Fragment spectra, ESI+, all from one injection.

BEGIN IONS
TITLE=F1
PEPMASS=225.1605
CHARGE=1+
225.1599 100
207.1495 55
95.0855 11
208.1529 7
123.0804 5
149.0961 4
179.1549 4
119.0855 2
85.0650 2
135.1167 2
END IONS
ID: C12H21N2O2+; most likely C12H20N2O2 as [M+H]+. No structure assigned. Elutes at 109 s.
Peaks: 95.0855 C7H11+; 119.0855 C9H11+; 123.0804 C8H11O+; 149.0961 C10H13O+ loss of C2H8N2O; 179.1549 C11H19N2+ loss of CH2O2; 207.1495 C12H19N2O+ loss of H2O; 225.1599 C12H21N2O2+ (precursor)

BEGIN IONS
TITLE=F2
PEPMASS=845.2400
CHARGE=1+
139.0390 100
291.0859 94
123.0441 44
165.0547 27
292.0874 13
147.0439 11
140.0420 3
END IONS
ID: Unknown. Elutes at 93 s.

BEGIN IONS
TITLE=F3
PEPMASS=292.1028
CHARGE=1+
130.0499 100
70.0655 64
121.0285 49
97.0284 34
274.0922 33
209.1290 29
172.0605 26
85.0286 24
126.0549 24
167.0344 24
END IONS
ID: Composition C11H18NO8+; not identified further. Elutes at 21 s.
Peaks: 70.0655 C4H8N+; 85.0286 C4H5O2+; 97.0284 C5H5O2+; 121.0285 C7H5O2+; 126.0549 C6H8NO2+; 130.0499 C5H8NO3+; 167.0344 C8H7O4+; 172.0605 C7H10NO4+; 274.0922 C11H16NO7+ loss of H2O

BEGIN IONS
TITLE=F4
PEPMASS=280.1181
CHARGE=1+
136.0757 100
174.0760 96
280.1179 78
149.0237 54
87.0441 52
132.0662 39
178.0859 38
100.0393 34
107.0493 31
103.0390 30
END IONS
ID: C14H18NO5+; most likely C14H17NO5 as [M+H]+. No structure assigned. Elutes at 88 s.
Peaks: 87.0441 C4H7O2+; 100.0393 C4H6NO2+; 103.0390 C4H7O3+; 107.0493 C7H7O+; 132.0662 C5H10NO3+; 136.0757 C8H10NO+; 149.0237 C8H5O3+; 174.0760 C7H12NO4+; 178.0859 C10H12NO2+; 280.1179 C14H18NO5+ (precursor)

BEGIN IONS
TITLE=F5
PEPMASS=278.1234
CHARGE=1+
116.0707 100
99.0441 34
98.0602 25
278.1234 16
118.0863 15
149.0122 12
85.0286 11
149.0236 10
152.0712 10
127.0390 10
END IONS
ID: C11H20NO7+; most likely C11H19NO7 as [M+H]+. No structure assigned. Elutes at 23 s.
Possible structures for C11H19NO7 [M+H]+ (probability): 21% CC(=O)CCC(=O)NC1OC(CO)C(O)C(O)C1O; 79% none of these
Peaks: 85.0286 C4H5O2+; 98.0602 C5H8NO+; 99.0441 C5H7O2+; 116.0707 C5H10NO2+; 118.0863 C5H12NO2+; 127.0390 C6H7O3+; 149.0236 C8H5O3+; 152.0712 C8H10NO2+; 278.1234 C11H20NO7+ (precursor)

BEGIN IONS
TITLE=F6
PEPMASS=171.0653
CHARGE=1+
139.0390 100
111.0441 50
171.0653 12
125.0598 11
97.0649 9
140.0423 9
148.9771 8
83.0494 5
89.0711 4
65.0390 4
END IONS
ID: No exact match. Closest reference: 2,6-Dihydroxy-4-Methoxytoluene, COc1cc(O)c(C)c(O)c1 ([M+H]+ 155.0703), shifted by +15.9949 (+O). (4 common, 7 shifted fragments) That gives C8H10O4 ([M+H]+). Treat the relationship as a lead only. Elutes at 60 s.
Peaks: 83.0494 C5H7O+ loss of C3H4O3; 97.0649 C6H9O+ loss of C2H2O3; 111.0441 C6H7O2+ loss of C2H4O2; 125.0598 C7H9O2+ loss of CH2O2; 139.0390 C7H7O3+ loss of CH4O; 171.0653 C8H11O4+ (precursor)

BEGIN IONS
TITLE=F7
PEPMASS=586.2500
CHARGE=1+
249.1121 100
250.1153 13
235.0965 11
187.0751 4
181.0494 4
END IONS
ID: C27H40NO13+; most likely C27H36O13 as [M+NH4]+. No structure assigned. Class: Lignan glycosides. Elutes at 113 s.
Peaks: 181.0494 C9H9O4+; 187.0751 C12H11O2+; 235.0965 C13H15O4+; 249.1121 C14H17O4+

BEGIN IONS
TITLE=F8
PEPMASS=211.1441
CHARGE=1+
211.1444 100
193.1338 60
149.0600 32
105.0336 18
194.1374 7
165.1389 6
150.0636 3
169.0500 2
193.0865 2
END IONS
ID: C11H19N2O2+; most likely C11H18N2O2 as [M+H]+. No structure assigned. Elutes at 94 s.
Possible structures for C11H18N2O2 [M+H]+ (probability): 38% 8-(1H-imidazol-5-yl)octanoic acid, O=C(O)CCCCCCCc1cnc[nH]1; 62% none of these
Peaks: 105.0336 C7H5O+; 165.1389 C10H17N2+ loss of CH2O2; 193.1338 C11H17N2O+ loss of H2O; 211.1444 C11H19N2O2+ (precursor)

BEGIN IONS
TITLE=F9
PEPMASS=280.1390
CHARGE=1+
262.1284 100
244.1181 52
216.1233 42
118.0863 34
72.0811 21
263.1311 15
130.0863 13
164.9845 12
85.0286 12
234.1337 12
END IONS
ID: C11H22NO7+; most likely C11H21NO7 as [M+H]+. No structure assigned. Class: Carboxylic acids and derivatives. Elutes at 22 s.
Possible structures for C11H21NO7 [M+H]+ (probability): 15% N-(1-Deoxy-1-fructosyl)valine, CC(C)C(NCC1(O)OC(CO)C(O)C1O)C(=O)O; 8% CC(C)C(NCC(=O)C(O)C(O)C(O)CO)C(=O)O; 7% N-(1-deoxy-fructopyranos-1-yl)-valine betaine, CC(C)C(NCC1(O)OCC(O)C(O)C1O)C(=O)O; 70% none of these
Peaks: 72.0811 C4H10N+; 85.0286 C4H5O2+; 118.0863 C5H12NO2+; 130.0863 C6H12NO2+; 216.1233 C10H18NO4+ loss of CH2O2 + H2O; 234.1337 C10H20NO5+ loss of CH2O2; 244.1181 C11H18NO5+ loss of 2 H2O; 262.1284 C11H20NO6+ loss of H2O

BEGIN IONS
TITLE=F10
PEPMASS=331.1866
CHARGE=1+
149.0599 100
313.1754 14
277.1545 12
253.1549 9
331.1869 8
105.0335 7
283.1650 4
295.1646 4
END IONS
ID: C15H27N2O6+ fits the precursor and fragments; [M+H]+ of C15H26N2O6. Structure not assigned. Elutes at 77 s.
Peaks: 105.0335 C7H5O+; 149.0599 C9H9O2+; 253.1549 C13H21N2O3+ loss of C2H6O3; 277.1545 C15H21N2O3+ loss of 3 H2O; 283.1650 C14H23N2O4+ loss of CH4O2; 313.1754 C15H25N2O5+ loss of H2O; 331.1869 C15H27N2O6+ (precursor)

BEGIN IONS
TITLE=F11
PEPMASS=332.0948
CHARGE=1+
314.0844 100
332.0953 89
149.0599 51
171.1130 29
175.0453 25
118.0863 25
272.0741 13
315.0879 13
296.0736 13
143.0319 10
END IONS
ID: C11H19NNaO9+; most likely C11H19NO9 as [M+Na]+. No structure assigned. Elutes at 18 s.
Possible structures for C11H19NO9 [M+Na]+ (probability): 28% N-acetylneuraminate, CC(=O)NC1C(O)CC(O)(C(=O)O)OC1C(O)C(O)CO; 10% Aceneuramic acid, CC(=O)NC(C(O)CC(=O)C(=O)O)C(O)C(O)C(O)CO; 8% CC(=O)N(O)C1C(O)CC(O)(C(=O)O)OC1CC(O)CO; 7% CC(=O)NC1CC(O)(C(=O)O)OC(C(O)C(O)CO)C1O; 6% CC(=O)NC(O)(CC(=O)C(=O)O)CC(O)C(O)C(O)CO; 41% none of these
Peaks: 118.0863 C5H12NO2+; 143.0319 C4H8NaO4+; 149.0599 C9H9O2+; 272.0741 C9H15NNaO7+ loss of C2H4O2; 314.0844 C11H17NNaO8+ loss of H2O; 332.0953 C11H19NNaO9+ (precursor)

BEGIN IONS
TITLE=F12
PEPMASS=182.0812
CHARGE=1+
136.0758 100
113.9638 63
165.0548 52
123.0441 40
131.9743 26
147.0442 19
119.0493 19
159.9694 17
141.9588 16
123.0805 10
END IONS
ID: Composition C9H12NO3+; not identified further. Class: Carboxylic acids and derivatives. Elutes at 81 s.
Peaks: 119.0493 C8H7O+ loss of CH5NO2; 123.0441 C7H7O2+ loss of C2H5NO; 123.0805 C8H11O+ loss of CHNO2; 136.0758 C8H10NO+ loss of CH2O2; 147.0442 C9H7O2+ loss of H2O + NH3; 165.0548 C9H9O3+ loss of NH3

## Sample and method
Species: Homo sapiens
Instrument: Q Exactive
Material: feces
Method: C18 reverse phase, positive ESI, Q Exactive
Extract: ethanol-water (9:1)
